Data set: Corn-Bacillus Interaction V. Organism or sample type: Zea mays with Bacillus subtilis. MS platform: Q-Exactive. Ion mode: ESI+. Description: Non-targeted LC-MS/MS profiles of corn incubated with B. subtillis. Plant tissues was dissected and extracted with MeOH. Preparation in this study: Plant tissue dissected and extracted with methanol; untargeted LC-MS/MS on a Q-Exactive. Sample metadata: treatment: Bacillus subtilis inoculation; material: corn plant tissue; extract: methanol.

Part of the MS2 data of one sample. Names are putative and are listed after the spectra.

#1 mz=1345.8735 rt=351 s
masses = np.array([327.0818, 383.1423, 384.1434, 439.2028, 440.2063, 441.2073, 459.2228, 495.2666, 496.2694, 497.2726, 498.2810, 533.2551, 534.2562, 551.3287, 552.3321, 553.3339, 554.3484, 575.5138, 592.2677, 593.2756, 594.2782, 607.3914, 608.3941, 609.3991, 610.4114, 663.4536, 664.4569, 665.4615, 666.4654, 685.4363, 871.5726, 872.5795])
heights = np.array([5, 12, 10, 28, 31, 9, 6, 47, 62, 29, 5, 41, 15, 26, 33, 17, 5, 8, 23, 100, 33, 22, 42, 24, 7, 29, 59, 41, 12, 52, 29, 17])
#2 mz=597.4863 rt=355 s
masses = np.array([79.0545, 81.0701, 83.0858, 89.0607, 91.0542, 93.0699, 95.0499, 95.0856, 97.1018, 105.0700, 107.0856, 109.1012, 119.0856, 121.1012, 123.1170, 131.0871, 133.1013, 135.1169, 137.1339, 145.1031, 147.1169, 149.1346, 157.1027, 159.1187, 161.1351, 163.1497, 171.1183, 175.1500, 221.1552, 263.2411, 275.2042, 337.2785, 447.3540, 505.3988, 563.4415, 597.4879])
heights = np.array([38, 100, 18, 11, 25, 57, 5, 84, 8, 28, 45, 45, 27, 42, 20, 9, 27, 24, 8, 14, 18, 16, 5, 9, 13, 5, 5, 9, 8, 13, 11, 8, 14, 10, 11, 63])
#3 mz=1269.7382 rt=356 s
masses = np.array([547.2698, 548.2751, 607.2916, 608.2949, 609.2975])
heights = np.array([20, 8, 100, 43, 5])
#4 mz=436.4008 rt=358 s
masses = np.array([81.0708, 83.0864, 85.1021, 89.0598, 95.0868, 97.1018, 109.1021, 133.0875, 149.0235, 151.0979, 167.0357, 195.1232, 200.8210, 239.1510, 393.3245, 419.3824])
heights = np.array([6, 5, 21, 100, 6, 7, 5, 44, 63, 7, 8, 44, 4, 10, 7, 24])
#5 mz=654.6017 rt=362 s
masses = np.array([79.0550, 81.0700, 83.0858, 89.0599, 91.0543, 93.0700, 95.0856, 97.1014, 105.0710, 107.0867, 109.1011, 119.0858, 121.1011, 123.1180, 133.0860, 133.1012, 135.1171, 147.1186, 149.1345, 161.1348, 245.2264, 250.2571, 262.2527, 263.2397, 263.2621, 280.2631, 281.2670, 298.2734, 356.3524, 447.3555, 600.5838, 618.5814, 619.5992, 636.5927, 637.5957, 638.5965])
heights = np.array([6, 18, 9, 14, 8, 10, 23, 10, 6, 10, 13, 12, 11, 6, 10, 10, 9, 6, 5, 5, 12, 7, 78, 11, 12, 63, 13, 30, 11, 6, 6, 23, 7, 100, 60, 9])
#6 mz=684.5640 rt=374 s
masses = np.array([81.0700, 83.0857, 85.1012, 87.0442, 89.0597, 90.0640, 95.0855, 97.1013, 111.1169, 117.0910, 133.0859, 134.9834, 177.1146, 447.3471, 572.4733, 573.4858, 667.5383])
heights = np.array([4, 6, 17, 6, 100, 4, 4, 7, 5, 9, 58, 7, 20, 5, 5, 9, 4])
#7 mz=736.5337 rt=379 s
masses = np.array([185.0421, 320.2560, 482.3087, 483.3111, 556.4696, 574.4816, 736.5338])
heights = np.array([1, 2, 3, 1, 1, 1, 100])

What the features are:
1 (1345.8735): Unassigned.
2 (597.4863): Composition C39H65O4+; not identified further. Confidence 1.00.
Peak formulas, by exact mass: 79.0545 = C6H7+; 81.0701 = C6H9+; 83.0858 = C6H11+; 91.0542 = C7H7+; 93.0699 = C7H9+; 95.0499 = C6H7O+; 95.0856 = C7H11+; 97.1018 = C7H13+; 105.0700 = C8H9+; 107.0856 = C8H11+; 109.1012 = C8H13+; 119.0856 = C9H11+; 121.1012 = C9H13+; 123.1170 = C9H15+; 133.1013 = C10H13+; 135.1169 = C10H15+; 147.1169 = C11H15+; 597.4879 = C39H65O4+ (precursor)
3 (1269.7382): Unknown.
4 (436.4008): Ion C24H54NO5+, likely [M+NH4]+ of C24H50O5; structure open. Confidence 0.96.
Ranked candidates for C24H50O5 [M+NH4]+: 2-[2-[2-(2-hexadecoxyethoxy)ethoxy]ethoxy]ethanol, CCCCCCCCCCCCCCCCOCCOCCOCCOCCO, p=0.45; other, p=0.55
Peak formulas, by exact mass: 81.0708 = C6H9+; 83.0864 = C6H11+; 85.1021 = C6H13+; 97.1018 = C7H13+; 109.1021 = C8H13+; 195.1232 = C8H19O5+
5 (654.6017): Composition C40H80NO5+; not identified further. Confidence 0.99.
Peak formulas, by exact mass: 79.0550 = C6H7+; 81.0700 = C6H9+; 83.0858 = C6H11+; 91.0543 = C7H7+; 93.0700 = C7H9+; 95.0856 = C7H11+; 97.1014 = C7H13+; 109.1011 = C8H13+; 119.0858 = C9H11+; 121.1011 = C9H13+; 133.1012 = C10H13+; 135.1171 = C10H15+; 245.2264 = C18H29+; 262.2527 = C18H32N+; 280.2631 = C18H34NO+; 298.2734 = C18H36NO2+; 356.3524 = C22H46NO2+; 618.5814 = C40H76NO3+ loss of 2 H2O; 636.5927 = C40H78NO4+ loss of H2O
6 (684.5640): Composition C36H78NO10+; not identified further. Class: Organooxygen compounds. Confidence 0.99.
Peak formulas, by exact mass: 81.0700 = C6H9+; 83.0857 = C6H11+; 85.1012 = C6H13+; 87.0442 = C4H7O2+; 95.0855 = C7H11+; 97.1013 = C7H13+; 111.1169 = C8H15+; 117.0910 = C6H13O2+; 667.5383 = C36H75O10+ loss of NH3
7 (736.5337): Ion C40H75NNaO9+, likely [M+Na]+ of C40H75NO9; structure open. Confidence 0.92.
Peak formulas, by exact mass: 185.0421 = C6H10NaO5+; 320.2560 = C18H35NNaO2+; 556.4696 = C34H63NNaO3+ loss of C6H12O6; 574.4816 = C34H65NNaO4+ loss of C6H10O5; 736.5338 = C40H75NNaO9+ (precursor)
